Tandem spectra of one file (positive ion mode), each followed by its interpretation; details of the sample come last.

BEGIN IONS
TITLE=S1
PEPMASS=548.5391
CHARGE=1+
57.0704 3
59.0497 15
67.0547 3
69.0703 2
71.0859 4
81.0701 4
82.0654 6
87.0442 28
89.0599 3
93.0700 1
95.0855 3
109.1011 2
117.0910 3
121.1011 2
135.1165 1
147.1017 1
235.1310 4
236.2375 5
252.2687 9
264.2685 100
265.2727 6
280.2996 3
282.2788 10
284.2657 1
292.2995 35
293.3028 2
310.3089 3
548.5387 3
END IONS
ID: [M+H-H2O]+ of Cer 36:1;O2, C36H71NO3 (rule-based lipid annotation). Retention time: 421 s.
Peak assignments: m/z 59.0497 C3H7O+; m/z 81.0701 C6H9+; m/z 82.0654 C5H8N+; m/z 87.0442 C4H7O2+; m/z 236.2375 C16H30N+; m/z 252.2687 C17H34N+; m/z 264.2685 C18H34N+; m/z 282.2788 C18H36NO+; m/z 292.2995 C20H38N+; m/z 548.5387 C36H70NO2+ (precursor)

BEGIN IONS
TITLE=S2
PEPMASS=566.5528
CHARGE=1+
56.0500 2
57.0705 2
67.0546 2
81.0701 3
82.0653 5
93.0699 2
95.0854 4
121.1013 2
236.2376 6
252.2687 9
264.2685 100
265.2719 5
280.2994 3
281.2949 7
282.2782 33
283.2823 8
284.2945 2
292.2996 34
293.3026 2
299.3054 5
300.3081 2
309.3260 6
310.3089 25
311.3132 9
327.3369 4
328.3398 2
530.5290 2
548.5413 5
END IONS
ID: ceramide; Cer 36:1;O2; C36H71NO3; [M+H]+. Retention time: 425 s.
Peak assignments: m/z 82.0653 C5H8N+; m/z 236.2376 C16H30N+; m/z 252.2687 C17H34N+; m/z 264.2685 C18H34N+; m/z 282.2782 C18H36NO+; m/z 292.2996 C20H38N+; m/z 548.5413 C36H70NO2+ (H2O lost)

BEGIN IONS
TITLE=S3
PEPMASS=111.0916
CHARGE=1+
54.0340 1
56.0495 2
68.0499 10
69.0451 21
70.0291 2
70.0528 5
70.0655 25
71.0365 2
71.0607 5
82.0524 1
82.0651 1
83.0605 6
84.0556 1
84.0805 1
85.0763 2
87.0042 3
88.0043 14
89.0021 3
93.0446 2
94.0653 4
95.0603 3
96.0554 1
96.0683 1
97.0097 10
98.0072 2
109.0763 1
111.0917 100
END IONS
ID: Ion formula C6H11N2+; adduct and structure open. (p = 1.00). Retention time: 453 s.
Peak assignments: m/z 56.0495 C3H6N+ (C3H5N lost); m/z 68.0499 C4H6N+ (C2H5N lost); m/z 69.0451 C3H5N2+ (C3H6 lost); m/z 70.0655 C4H8N+ (C2H3N lost); m/z 71.0607 C3H7N2+ (C3H4 lost); m/z 83.0605 C4H7N2+ (C2H4 lost); m/z 84.0805 C5H10N+ (HCN lost); m/z 85.0763 C4H9N2+ (C2H2 lost); m/z 94.0653 C6H8N+ (NH3 lost); m/z 95.0603 C5H7N2+ (CH4 lost); m/z 111.0917 C6H11N2+ (precursor)

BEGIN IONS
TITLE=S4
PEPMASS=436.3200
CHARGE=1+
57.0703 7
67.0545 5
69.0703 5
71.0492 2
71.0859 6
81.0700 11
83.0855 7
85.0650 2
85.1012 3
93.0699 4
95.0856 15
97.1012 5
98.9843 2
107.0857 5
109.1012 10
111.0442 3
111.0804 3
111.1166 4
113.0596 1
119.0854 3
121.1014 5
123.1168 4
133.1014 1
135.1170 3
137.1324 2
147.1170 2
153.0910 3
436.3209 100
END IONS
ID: The ion is best explained as C29H42NO2+. Retention time: 368 s.
Peak assignments: m/z 57.0703 C4H9+; m/z 67.0545 C5H7+; m/z 69.0703 C5H9+; m/z 71.0492 C4H7O+; m/z 71.0859 C5H11+; m/z 81.0700 C6H9+; m/z 83.0855 C6H11+; m/z 85.0650 C5H9O+; m/z 85.1012 C6H13+; m/z 93.0699 C7H9+; m/z 95.0856 C7H11+; m/z 97.1012 C7H13+; m/z 107.0857 C8H11+; m/z 109.1012 C8H13+; m/z 111.0442 C6H7O2+; m/z 111.0804 C7H11O+; m/z 111.1166 C8H15+; m/z 113.0596 C6H9O2+; m/z 119.0854 C9H11+; m/z 123.1168 C9H15+; m/z 135.1170 C10H15+; m/z 137.1324 C10H17+; m/z 147.1170 C11H15+; m/z 153.0910 C9H13O2+; m/z 436.3209 C29H42NO2+ (precursor)

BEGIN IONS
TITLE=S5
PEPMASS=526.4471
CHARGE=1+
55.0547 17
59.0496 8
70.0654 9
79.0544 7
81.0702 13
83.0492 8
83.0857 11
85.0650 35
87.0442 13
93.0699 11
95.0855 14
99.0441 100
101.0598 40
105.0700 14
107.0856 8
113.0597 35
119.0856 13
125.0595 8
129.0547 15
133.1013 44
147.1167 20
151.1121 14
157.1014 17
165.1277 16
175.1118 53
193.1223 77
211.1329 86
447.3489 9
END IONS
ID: Precursor ion composition C31H60NO5+; no structure assigned. Retention time: 385 s.
Peak assignments: m/z 55.0547 C4H7+; m/z 59.0496 C3H7O+; m/z 79.0544 C6H7+; m/z 81.0702 C6H9+; m/z 83.0492 C5H7O+; m/z 83.0857 C6H11+; m/z 85.0650 C5H9O+; m/z 87.0442 C4H7O2+; m/z 93.0699 C7H9+; m/z 95.0855 C7H11+; m/z 99.0441 C5H7O2+; m/z 101.0598 C5H9O2+; m/z 105.0700 C8H9+; m/z 107.0856 C8H11+; m/z 113.0597 C6H9O2+; m/z 119.0856 C9H11+; m/z 125.0595 C7H9O2+; m/z 129.0547 C6H9O3+; m/z 147.1167 C11H15+; m/z 151.1121 C10H15O+; m/z 157.1014 C12H13+; m/z 165.1277 C11H17O+; m/z 175.1118 C12H15O+; m/z 193.1223 C12H17O2+; m/z 211.1329 C12H19O3+

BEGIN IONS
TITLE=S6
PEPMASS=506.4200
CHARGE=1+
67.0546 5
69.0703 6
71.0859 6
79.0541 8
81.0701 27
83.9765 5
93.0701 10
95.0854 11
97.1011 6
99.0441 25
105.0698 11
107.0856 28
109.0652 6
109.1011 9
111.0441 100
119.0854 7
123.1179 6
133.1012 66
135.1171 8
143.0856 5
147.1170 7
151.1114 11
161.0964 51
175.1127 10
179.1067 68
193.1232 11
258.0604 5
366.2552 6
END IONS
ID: Ion formula probably C31H56NO4+. (p = 0.77). Retention time: 382 s.
Peak assignments: m/z 67.0546 C5H7+; m/z 69.0703 C5H9+; m/z 71.0859 C5H11+; m/z 79.0541 C6H7+; m/z 81.0701 C6H9+; m/z 93.0701 C7H9+; m/z 95.0854 C7H11+; m/z 97.1011 C7H13+; m/z 99.0441 C5H7O2+; m/z 105.0698 C8H9+; m/z 107.0856 C8H11+; m/z 109.0652 C7H9O+; m/z 109.1011 C8H13+; m/z 111.0441 C6H7O2+; m/z 119.0854 C9H11+; m/z 123.1179 C9H15+; m/z 135.1171 C10H15+; m/z 143.0856 C11H11+; m/z 147.1170 C11H15+; m/z 151.1114 C10H15O+; m/z 161.0964 C11H13O+; m/z 175.1127 C12H15O+; m/z 179.1067 C11H15O2+; m/z 193.1232 C12H17O2+

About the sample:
Organism: Homo sapiens
MS platform: Q Exactive
Extract: ethanol-water (9:1)
Clinical group: healthy
Method: C18 positive ESI, Q Exactive
Material: anal region
Dataset: Amerindians UrbanizationGradient
